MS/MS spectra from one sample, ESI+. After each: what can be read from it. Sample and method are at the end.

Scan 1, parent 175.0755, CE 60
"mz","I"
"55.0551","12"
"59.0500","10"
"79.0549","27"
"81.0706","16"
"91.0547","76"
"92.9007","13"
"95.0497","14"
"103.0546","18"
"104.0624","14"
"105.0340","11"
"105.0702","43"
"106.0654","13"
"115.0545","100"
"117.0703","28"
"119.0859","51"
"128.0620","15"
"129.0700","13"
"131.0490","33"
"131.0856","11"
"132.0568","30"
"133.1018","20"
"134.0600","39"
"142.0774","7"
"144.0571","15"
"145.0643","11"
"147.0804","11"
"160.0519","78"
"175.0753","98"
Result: Assigned ions: 115.0545 C9H7+, 91.0547 C7H7+. Composition C11H11O2+; not identified further. Confidence 1.00. Retention time: 227 s.
Chance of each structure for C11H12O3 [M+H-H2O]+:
  2-methoxy-6-[(E)-prop-1-enyl]benzoic acid, CC=Cc1cccc(OC)c1C(=O)O (8%)
  5-methoxy-1,2-dihydronaphthalene-1,2-diol, COc1cccc2c1C=CC(O)C2O (6%)
  4-hydroxy-5-methoxy-3,4-dihydro-2H-naphthalen-1-one, COc1cccc2c1C(O)CCC2=O (4%)
  Dehydrozingerone, COc1cc(C=CC(C)=O)ccc1O (4%)
  not listed (78%)

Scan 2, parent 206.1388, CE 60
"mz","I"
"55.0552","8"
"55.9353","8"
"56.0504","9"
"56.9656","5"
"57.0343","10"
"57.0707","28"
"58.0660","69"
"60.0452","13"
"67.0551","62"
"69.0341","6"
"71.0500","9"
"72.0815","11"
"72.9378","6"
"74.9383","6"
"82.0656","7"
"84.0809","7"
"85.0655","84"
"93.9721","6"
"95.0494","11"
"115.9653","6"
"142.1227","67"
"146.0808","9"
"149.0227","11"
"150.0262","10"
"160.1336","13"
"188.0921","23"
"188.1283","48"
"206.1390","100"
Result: Assigned ions: 142.1227 C8H16NO+, 85.0655 C5H9O+, 58.0660 C3H8N+. Likely formula C9H19NO4 ([M+H]+, ion C9H20NO4+). Confidence 0.95. Retention time: 158 s.

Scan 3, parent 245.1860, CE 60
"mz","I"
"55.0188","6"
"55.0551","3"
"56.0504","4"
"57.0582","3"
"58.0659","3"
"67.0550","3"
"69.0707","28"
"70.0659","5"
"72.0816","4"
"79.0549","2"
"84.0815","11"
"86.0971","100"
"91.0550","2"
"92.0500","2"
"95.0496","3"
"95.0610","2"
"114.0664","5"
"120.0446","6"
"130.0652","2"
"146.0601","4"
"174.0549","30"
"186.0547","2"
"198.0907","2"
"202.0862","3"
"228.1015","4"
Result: Likely formula C12H24N2O3 ([M+H]+, ion C12H25N2O3+). Class: Carboxylic acids and derivatives. Confidence 0.92. Retention time: 193 s.

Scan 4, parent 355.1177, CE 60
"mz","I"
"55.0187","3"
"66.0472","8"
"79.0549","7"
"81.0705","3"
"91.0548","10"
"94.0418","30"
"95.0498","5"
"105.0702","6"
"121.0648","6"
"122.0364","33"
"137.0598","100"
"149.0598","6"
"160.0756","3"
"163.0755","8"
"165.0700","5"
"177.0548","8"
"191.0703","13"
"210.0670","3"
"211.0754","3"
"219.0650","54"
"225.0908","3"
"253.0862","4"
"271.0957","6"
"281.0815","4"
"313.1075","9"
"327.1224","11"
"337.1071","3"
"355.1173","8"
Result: Assigned ions: 313.1075 C18H17O5+, 191.0703 C11H11O3+, 177.0548 C10H9O3+, 163.0755 C10H11O2+, 137.0598 C8H9O2+, 91.0548 C7H7+. Composition C20H19O6+; not identified further. Confidence 0.96. Retention time: 232 s.

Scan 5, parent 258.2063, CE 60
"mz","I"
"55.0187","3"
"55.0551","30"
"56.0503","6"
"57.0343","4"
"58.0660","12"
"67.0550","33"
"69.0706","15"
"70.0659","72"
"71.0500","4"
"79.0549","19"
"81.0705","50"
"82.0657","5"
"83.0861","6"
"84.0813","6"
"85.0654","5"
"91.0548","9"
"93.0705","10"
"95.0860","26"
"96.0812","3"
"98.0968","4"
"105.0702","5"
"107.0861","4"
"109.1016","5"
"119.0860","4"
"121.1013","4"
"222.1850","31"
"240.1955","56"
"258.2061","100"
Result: Likely formula C14H27NO3 ([M+H]+, ion C14H28NO3+). Confidence 0.96. Retention time: 200 s.
Chance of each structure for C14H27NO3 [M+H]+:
  CC1NC(CCCCCCCC(=O)O)CCC1O (46%)
  not listed (54%)

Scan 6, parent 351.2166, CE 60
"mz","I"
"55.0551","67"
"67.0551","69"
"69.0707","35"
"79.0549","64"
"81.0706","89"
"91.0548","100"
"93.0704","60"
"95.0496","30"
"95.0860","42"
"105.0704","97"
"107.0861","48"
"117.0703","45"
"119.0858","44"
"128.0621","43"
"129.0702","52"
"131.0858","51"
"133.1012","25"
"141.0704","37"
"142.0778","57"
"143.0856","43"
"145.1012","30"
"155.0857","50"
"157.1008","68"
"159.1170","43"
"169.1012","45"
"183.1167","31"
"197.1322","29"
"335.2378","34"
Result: Peaks explained: 105.0704 C8H9+, 91.0548 C7H7+. Likely formula C20H30O5 ([M+H]+, ion C20H31O5+). Confidence 0.82. Retention time: 262 s.

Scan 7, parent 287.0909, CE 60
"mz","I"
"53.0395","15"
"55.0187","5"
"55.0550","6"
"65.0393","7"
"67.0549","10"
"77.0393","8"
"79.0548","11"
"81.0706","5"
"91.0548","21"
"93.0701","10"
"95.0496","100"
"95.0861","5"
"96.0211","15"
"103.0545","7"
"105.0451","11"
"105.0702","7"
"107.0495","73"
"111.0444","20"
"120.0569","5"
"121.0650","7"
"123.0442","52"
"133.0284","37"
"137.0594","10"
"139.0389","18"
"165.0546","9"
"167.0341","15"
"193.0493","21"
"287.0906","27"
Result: Peaks explained: 133.0284 C8H5O2+, 123.0442 C7H7O2+, 111.0444 C6H7O2+, 107.0495 C7H7O+, 95.0496 C6H7O+, 91.0548 C7H7+. Likely formula C16H14O5 ([M+H]+, ion C16H15O5+). Confidence 0.82. Retention time: 253 s.
Chance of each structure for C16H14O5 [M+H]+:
  Dihydroglycitein, COc1cc2c(cc1O)OCC(c1ccc(O)cc1)C2=O (36%)
  COc1cc2c(cc1O)C(=O)C(c1ccc(O)cc1)CO2 (in silico) (5%)
  Cc1c(O)c(O)cc2c1C(=O)C(c1ccc(O)cc1)CO2 (5%)
  not listed (54%)

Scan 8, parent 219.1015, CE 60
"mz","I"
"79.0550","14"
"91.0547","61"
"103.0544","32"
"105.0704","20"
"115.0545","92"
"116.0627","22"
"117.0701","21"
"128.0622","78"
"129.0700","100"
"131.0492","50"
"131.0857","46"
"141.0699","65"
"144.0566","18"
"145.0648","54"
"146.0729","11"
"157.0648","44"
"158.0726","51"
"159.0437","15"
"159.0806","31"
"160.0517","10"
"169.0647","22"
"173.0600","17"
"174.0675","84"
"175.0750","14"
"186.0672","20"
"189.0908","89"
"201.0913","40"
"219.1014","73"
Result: Composition C13H15O3+; not identified further. Confidence 1.00. Retention time: 264 s.

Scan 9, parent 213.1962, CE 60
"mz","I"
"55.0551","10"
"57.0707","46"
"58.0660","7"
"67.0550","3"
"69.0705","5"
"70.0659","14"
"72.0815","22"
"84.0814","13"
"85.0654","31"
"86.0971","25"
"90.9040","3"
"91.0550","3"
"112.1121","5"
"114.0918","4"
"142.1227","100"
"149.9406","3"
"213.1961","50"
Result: Fragment formulas: 142.1227 C8H16NO+, 57.0707 C4H9+. Likely formula C12H24N2O ([M+H]+, ion C12H25N2O+). Confidence 0.94. Retention time: 189 s.
Chance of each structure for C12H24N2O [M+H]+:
  N-(3-pyrrolidin-1-ylpropyl)pentanamide, CCCCC(=O)NCCCN1CCCC1 (14%)
  3-methyl-N-(3-pyrrolidin-1-ylpropyl)butanamide, CC(C)CC(=O)NCCCN1CCCC1 (4%)
  not listed (82%)

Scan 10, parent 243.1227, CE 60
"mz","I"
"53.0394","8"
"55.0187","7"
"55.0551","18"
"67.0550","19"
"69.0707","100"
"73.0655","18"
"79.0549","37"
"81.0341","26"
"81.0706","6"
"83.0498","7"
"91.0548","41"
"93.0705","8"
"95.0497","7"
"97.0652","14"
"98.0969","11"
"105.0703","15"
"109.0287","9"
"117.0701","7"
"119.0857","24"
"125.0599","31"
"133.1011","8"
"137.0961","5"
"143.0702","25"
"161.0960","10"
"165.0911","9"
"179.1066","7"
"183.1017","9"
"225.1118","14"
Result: Composition C12H19O5+; not identified further. Confidence 0.99. Retention time: 207 s.

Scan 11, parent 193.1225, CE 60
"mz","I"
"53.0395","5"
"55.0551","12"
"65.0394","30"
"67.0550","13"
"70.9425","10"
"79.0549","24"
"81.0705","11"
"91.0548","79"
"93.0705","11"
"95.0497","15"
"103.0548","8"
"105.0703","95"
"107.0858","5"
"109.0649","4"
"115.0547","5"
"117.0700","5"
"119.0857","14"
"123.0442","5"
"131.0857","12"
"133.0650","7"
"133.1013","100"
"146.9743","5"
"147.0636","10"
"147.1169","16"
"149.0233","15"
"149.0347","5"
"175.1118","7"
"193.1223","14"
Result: Composition C12H17O2+; not identified further. Confidence 1.00. Retention time: 219 s.

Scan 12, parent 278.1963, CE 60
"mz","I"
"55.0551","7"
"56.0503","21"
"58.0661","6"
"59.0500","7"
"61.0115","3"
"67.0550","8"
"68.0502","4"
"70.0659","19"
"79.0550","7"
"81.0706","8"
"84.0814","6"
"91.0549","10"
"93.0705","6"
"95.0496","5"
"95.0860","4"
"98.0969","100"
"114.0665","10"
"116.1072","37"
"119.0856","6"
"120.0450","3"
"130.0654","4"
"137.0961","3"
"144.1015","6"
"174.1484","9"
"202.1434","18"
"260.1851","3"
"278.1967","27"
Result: Fragments: 116.1072 C6H14NO+, 98.0969 C6H12N+, 56.0503 C3H6N+. Likely formula C13H27NO5 ([M+H]+, ion C13H28NO5+). Confidence 0.89. Retention time: 196 s.

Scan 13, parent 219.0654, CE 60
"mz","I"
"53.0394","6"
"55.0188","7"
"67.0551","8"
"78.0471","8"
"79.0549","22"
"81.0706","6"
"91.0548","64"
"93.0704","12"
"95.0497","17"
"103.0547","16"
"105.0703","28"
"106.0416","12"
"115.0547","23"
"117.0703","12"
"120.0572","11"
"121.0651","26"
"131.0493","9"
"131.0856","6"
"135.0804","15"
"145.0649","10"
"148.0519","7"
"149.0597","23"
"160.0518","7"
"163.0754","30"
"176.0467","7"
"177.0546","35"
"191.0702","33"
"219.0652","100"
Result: Composition C12H11O4+; not identified further. Confidence 0.99. Retention time: 234 s.

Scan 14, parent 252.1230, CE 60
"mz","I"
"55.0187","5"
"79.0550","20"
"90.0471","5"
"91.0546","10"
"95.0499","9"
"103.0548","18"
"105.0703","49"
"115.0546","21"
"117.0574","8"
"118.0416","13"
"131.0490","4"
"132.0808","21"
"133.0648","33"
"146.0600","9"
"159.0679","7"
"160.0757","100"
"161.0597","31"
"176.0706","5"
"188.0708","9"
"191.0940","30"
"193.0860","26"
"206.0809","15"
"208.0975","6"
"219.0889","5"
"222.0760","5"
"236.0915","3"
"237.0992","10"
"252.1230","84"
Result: Main product ions: 160.0757 C10H10NO+, 105.0703 C8H9+. Composition C13H18NO4+; not identified further. Confidence 0.91. Retention time: 247 s.

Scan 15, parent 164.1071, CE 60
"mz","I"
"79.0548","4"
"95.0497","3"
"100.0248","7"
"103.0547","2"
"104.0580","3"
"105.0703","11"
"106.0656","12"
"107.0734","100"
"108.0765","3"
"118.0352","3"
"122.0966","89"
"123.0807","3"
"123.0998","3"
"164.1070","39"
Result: Likely formula C10H13NO ([M+H]+, ion C10H14NO+). Class: Benzene and substituted derivatives. Confidence 0.98. Retention time: 262 s.
Chance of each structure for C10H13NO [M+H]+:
  N-(2,4-Dimethylphenyl)acetamide, CC(=O)Nc1ccc(C)cc1C (5%)
  N-(5-methyl-3-methylidenecyclohexa-1,5-dien-1-yl)acetamide, C=C1C=C(NC(C)=O)C=C(C)C1 (5%)
  N-(3,4-dimethylphenyl)acetamide, CC(=O)Nc1ccc(C)c(C)c1 (3%)
  not listed (87%)

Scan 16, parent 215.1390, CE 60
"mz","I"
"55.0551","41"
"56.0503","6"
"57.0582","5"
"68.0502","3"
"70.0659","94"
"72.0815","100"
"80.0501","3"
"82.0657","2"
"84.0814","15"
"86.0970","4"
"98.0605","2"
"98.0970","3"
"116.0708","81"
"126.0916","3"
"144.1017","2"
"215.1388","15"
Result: Peaks explained: 72.0815 C4H10N+, 70.0659 C4H8N+. C10H18N2O3, [M+H]+: Valylproline or an isomer (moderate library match). C1(C(=O)O)CCCN1C(=O)C(N)C(C)C. Class: Carboxylic acids and derivatives. Retention time: 173 s.

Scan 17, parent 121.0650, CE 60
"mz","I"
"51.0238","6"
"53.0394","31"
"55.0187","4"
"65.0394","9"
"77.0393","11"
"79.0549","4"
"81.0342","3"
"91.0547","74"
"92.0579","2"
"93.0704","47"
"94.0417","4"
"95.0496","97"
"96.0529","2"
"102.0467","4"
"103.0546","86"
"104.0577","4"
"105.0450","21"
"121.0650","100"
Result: Composition C8H9O+; not identified further. Confidence 1.00. Retention time: 172 s.

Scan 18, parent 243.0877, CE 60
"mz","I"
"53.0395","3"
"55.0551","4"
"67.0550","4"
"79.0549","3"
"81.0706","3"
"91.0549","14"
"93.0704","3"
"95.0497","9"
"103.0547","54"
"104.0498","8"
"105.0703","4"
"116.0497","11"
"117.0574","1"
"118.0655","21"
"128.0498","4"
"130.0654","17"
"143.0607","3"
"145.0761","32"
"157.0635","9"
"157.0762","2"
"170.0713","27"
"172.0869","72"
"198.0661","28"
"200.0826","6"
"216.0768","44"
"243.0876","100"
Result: [M+H]+, C12H10N4O2, Cc1cc2nc3[nH]c(=O)[nH]c(=O)c3nc2cc1C, lumichrome [level 2]. Retention time: 234 s.

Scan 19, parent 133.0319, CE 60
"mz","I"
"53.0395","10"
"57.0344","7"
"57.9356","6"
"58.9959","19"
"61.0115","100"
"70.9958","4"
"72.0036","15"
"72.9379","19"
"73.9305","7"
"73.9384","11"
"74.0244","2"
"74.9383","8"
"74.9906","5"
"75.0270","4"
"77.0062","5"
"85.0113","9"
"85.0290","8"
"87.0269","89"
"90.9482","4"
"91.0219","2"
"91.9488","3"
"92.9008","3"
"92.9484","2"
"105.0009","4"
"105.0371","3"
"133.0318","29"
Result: Likely formula C5H8O2S ([M+H]+, ion C5H9O2S+). Confidence 0.90. Retention time: 155 s.
Chance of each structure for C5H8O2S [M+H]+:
  3-methylsulfanyloxolan-2-one, CSC1CCOC1=O (42%)
  not listed (58%)

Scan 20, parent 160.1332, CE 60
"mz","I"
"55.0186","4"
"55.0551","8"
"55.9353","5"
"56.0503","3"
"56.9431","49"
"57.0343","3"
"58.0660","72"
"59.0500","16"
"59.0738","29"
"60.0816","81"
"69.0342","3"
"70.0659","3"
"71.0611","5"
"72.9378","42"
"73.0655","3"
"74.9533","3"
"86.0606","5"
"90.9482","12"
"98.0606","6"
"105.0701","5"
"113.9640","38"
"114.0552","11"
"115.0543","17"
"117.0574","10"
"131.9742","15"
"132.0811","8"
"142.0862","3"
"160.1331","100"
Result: Main product ions: 60.0816 C3H10N+, 59.0500 C3H7O+, 58.0660 C3H8N+. Composition C8H18NO2+; not identified further. Confidence 0.99. Retention time: 170 s.

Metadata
Organism or sample type: Rattus norvegicus
MS platform: Thermo Q Exactive Orbitrap
Preparation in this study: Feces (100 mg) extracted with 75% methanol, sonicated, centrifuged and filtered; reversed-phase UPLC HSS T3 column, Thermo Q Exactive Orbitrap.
Sample: health: CCl4-induced liver fibrosis; time: 2 weeks; dose: 0.315 g/kg body weight; treatment: Rhododendron molle extract; material: feces
Title: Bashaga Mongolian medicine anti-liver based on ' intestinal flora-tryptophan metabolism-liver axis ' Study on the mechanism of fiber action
